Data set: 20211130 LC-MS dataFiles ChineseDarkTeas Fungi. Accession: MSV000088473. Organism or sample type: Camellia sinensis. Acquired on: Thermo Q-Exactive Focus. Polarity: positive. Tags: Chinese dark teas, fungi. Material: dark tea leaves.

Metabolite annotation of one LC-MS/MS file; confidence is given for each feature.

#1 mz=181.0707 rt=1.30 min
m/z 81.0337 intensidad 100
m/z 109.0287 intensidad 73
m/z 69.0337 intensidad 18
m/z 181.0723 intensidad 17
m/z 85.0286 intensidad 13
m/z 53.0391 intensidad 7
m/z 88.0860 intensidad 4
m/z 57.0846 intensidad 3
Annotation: Composition C6H13O6+; not identified further. Likely class: Organooxygen compounds.
Assigned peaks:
- m/z 181.0723 C6H13O6+ precursor
- m/z 109.0287 C6H5O2+
- m/z 85.0286 C4H5O2+
- m/z 81.0337 C5H5O+
- m/z 69.0337 C4H5O+
- m/z 53.0391 C4H5+

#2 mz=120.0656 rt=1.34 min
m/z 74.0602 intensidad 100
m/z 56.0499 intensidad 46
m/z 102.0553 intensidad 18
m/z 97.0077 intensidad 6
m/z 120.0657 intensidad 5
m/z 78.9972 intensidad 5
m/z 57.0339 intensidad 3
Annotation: Likely formula C4H9NO3 ([M+H]+, ion C4H10NO3+). Likely class: Carboxylic acids and derivatives.
Candidates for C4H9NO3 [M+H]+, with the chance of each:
- threonine, CC(O)C(N)C(=O)O 16%
- something else 84%
Assigned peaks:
- m/z 120.0657 C4H10NO3+ precursor
- m/z 102.0553 C4H8NO2+
- m/z 74.0602 C3H8NO+
- m/z 56.0499 C3H6N+

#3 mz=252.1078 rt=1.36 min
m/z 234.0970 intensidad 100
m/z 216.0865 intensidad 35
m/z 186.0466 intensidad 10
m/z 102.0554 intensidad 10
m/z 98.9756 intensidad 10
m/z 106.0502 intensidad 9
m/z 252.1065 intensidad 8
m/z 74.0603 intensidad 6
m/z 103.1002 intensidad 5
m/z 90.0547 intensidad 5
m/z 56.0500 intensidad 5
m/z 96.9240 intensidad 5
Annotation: Likely formula C9H17NO7 ([M+H]+, ion C9H18NO7+). Likely class: Carboxylic acids and derivatives.
Candidates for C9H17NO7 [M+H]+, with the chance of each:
- N-(1-Deoxy-1-fructosyl)alanine, CC(NCC1(O)OC(CO)C(O)C1O)C(=O)O 21%
- N-(1-deoxy-fructopyranos-1-yl)-alanine betaine, CC(NCC1(O)OCC(O)C(O)C1O)C(=O)O 16%
- CC(NC(C=O)C(O)C(O)C(O)CO)C(=O)O 14%
- CC(NCC(=O)C(O)C(O)C(O)CO)C(=O)O 4%
- something else 45%
Assigned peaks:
- m/z 252.1065 C9H18NO7+ precursor
- m/z 234.0970 C9H16NO6+
- m/z 216.0865 C9H14NO5+
- m/z 106.0502 C3H8NO3+
- m/z 102.0554 C4H8NO2+
- m/z 90.0547 C3H8NO2+
- m/z 74.0603 C3H8NO+
- m/z 56.0500 C3H6N+

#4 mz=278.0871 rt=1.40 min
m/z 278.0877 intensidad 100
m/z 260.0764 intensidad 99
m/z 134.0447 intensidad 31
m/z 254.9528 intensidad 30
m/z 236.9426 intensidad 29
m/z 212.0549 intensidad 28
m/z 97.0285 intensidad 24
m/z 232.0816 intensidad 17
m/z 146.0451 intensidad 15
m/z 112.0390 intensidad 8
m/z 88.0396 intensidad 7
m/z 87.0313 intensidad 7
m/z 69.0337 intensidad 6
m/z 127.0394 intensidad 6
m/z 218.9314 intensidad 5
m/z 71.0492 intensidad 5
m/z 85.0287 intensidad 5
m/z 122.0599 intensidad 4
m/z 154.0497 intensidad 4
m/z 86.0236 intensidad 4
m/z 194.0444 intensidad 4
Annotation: Composition C10H16NO8+; not identified further.
Candidates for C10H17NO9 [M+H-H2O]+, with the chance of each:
- O=CC(NC(CC(=O)O)C(=O)O)C(O)C(O)C(O)CO 6%
- O=C(O)CC(NCC(=O)C(O)C(O)C(O)CO)C(=O)O 5%
- something else 89%
Assigned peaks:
- m/z 278.0877 C10H16NO8+ precursor
- m/z 260.0764 C10H14NO7+
- m/z 232.0816 C9H14NO6+
- m/z 212.0549 C9H10NO5+
- m/z 194.0444 C9H8NO4+
- m/z 154.0497 C7H8NO3+
- m/z 146.0451 C5H8NO4+
- m/z 134.0447 C4H8NO4+
- m/z 127.0394 C6H7O3+
- m/z 122.0599 C7H8NO+
- m/z 112.0390 C5H6NO2+
- m/z 97.0285 C5H5O2+
- m/z 88.0396 C3H6NO2+
- m/z 86.0236 C3H4NO2+
- m/z 85.0287 C4H5O2+
- m/z 71.0492 C4H7O+
- m/z 69.0337 C4H5O+

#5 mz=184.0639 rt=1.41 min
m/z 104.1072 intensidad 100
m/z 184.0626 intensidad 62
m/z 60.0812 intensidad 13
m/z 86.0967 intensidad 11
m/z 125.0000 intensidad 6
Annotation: Composition C5H14NO4S+; not identified further. Likely class: Organic sulfuric acids and derivatives.
Assigned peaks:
- m/z 184.0626 C5H14NO4S+ precursor
- m/z 104.1072 C5H14NO+
- m/z 86.0967 C5H12N+
- m/z 60.0812 C3H10N+

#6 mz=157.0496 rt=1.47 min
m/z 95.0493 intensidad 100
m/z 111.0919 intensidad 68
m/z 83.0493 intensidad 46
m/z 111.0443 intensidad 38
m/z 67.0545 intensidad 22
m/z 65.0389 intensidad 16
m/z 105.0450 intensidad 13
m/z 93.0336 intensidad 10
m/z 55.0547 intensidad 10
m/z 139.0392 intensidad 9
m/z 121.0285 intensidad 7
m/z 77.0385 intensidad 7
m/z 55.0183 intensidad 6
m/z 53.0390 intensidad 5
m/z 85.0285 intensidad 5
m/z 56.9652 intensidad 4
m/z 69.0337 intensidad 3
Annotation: Composition C7H9O4+; not identified further. May be an in-source fragment.
Assigned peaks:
- m/z 139.0392 C7H7O3+
- m/z 121.0285 C7H5O2+
- m/z 111.0443 C6H7O2+
- m/z 95.0493 C6H7O+
- m/z 93.0336 C6H5O+
- m/z 85.0285 C4H5O2+
- m/z 83.0493 C5H7O+
- m/z 77.0385 C6H5+
- m/z 67.0545 C5H7+
- m/z 65.0389 C5H5+
- m/z 55.0547 C4H7+
- m/z 55.0183 C3H3O+
- m/z 53.0390 C4H5+

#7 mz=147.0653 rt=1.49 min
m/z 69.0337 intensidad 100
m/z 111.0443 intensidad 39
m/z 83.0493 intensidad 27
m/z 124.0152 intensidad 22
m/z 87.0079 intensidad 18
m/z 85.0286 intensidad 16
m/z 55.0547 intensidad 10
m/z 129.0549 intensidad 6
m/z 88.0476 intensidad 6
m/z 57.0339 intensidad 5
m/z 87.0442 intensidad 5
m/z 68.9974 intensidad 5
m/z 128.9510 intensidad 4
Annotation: Composition C6H11O4+; not identified further. May be an in-source fragment.
Assigned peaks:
- m/z 129.0549 C6H9O3+
- m/z 111.0443 C6H7O2+
- m/z 87.0442 C4H7O2+
- m/z 87.0079 C3H3O3+
- m/z 85.0286 C4H5O2+
- m/z 83.0493 C5H7O+
- m/z 69.0337 C4H5O+
- m/z 68.9974 C3HO2+
- m/z 57.0339 C3H5O+
- m/z 55.0547 C4H7+

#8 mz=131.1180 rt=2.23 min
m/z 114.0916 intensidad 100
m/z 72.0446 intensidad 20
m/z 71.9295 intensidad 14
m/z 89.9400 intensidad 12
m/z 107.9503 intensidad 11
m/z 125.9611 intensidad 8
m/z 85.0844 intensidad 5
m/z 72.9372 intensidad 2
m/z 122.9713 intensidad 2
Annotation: Likely formula C6H14N2O ([M+H]+, ion C6H15N2O+).
Candidates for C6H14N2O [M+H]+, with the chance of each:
- N-acetylputrescine, CC(=O)NCCCCN 12%
- 4-amino-N,N-dimethylbutanamide, CN(C)C(=O)CCCN 7%
- something else 81%
Assigned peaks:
- m/z 114.0916 C6H12NO+
- m/z 72.0446 C3H6NO+

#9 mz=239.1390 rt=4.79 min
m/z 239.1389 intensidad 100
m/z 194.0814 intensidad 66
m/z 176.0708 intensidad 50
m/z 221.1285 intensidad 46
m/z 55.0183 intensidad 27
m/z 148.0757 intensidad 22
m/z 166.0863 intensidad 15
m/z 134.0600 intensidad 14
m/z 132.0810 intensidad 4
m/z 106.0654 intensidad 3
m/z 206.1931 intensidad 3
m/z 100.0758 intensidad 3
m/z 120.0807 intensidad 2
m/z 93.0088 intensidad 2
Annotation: Composition C12H19N2O3+; not identified further.
Assigned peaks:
- m/z 239.1389 C12H19N2O3+ precursor
- m/z 221.1285 C12H17N2O2+
- m/z 194.0814 C10H12NO3+
- m/z 176.0708 C10H10NO2+
- m/z 166.0863 C9H12NO2+
- m/z 148.0757 C9H10NO+
- m/z 134.0600 C8H8NO+
- m/z 132.0810 C9H10N+
- m/z 106.0654 C7H8N+
- m/z 55.0183 C3H3O+

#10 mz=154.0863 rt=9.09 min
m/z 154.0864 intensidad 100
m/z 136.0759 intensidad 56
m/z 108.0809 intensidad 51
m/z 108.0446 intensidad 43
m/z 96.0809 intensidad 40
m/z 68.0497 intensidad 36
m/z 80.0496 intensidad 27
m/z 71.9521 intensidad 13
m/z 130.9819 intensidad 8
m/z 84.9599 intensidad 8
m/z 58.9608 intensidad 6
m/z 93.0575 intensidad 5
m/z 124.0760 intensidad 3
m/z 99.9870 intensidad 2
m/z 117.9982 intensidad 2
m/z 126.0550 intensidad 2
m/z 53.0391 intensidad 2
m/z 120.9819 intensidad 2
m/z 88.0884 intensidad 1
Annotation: Likely formula C8H11NO2 ([M+H]+, ion C8H12NO2+).
Candidates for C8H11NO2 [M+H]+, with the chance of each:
- CCn1cccc1C(=O)CO (in silico) 18%
- something else 82%
Assigned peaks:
- m/z 154.0864 C8H12NO2+ precursor
- m/z 136.0759 C8H10NO+
- m/z 124.0760 C7H10NO+
- m/z 108.0809 C7H10N+
- m/z 108.0446 C6H6NO+
- m/z 96.0809 C6H10N+
- m/z 80.0496 C5H6N+
- m/z 68.0497 C4H6N+

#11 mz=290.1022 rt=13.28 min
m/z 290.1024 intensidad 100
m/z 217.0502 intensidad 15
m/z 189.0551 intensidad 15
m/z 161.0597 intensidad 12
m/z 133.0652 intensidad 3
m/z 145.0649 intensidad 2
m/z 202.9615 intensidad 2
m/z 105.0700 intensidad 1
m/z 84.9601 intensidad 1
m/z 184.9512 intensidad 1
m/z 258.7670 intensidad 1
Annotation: Ion formula probably C15H16NO5+.
Assigned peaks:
- m/z 290.1024 C15H16NO5+ precursor
- m/z 217.0502 C12H9O4+
- m/z 189.0551 C11H9O3+
- m/z 161.0597 C10H9O2+
- m/z 145.0649 C10H9O+
- m/z 133.0652 C9H9O+
- m/z 105.0700 C8H9+

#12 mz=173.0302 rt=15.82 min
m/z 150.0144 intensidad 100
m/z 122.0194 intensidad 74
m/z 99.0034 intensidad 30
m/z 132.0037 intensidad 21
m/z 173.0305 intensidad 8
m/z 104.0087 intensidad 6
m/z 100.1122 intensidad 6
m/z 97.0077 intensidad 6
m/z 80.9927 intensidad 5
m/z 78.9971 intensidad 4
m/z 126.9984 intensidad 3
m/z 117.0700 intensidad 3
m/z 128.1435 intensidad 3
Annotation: Not annotated.

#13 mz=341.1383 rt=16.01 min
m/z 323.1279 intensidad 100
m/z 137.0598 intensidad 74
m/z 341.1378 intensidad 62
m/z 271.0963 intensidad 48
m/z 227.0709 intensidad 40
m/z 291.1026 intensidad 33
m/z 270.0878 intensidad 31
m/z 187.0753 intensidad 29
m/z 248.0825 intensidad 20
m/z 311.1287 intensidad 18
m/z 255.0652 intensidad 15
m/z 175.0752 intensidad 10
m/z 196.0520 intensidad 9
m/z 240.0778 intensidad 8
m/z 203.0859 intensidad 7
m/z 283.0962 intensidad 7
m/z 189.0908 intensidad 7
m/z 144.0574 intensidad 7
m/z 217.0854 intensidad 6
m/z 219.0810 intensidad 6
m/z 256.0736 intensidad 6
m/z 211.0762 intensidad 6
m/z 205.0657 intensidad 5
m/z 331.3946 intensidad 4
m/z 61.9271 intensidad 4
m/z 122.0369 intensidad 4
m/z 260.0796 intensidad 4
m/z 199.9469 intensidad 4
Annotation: Composition C20H21O5+; not identified further.
Assigned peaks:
- m/z 341.1378 C20H21O5+ precursor
- m/z 323.1279 C20H19O4+
- m/z 311.1287 C19H19O4+
- m/z 291.1026 C19H15O3+
- m/z 283.0962 C17H15O4+
- m/z 271.0963 C16H15O4+
- m/z 255.0652 C15H11O4+
- m/z 227.0709 C14H11O3+
- m/z 219.0810 C16H11O+
- m/z 217.0854 C13H13O3+
- m/z 211.0762 C14H11O2+
- m/z 205.0657 C15H9O+
- m/z 203.0859 C16H11+
- m/z 189.0908 C12H13O2+
- m/z 187.0753 C12H11O2+
- m/z 175.0752 C11H11O2+
- m/z 137.0598 C8H9O2+

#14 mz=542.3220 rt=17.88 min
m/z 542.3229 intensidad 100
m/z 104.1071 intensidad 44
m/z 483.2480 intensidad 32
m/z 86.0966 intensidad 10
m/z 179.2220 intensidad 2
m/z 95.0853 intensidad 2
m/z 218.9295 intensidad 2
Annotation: Likely formula C26H50NO7P ([M+Na]+, ion C26H50NNaO7P+). Likely class: Glycerophospholipids.
Assigned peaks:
- m/z 542.3229 C26H50NNaO7P+ precursor
- m/z 483.2480 C23H41NaO7P+
- m/z 104.1071 C5H14NO+
- m/z 95.0853 C7H11+
- m/z 86.0966 C5H12N+
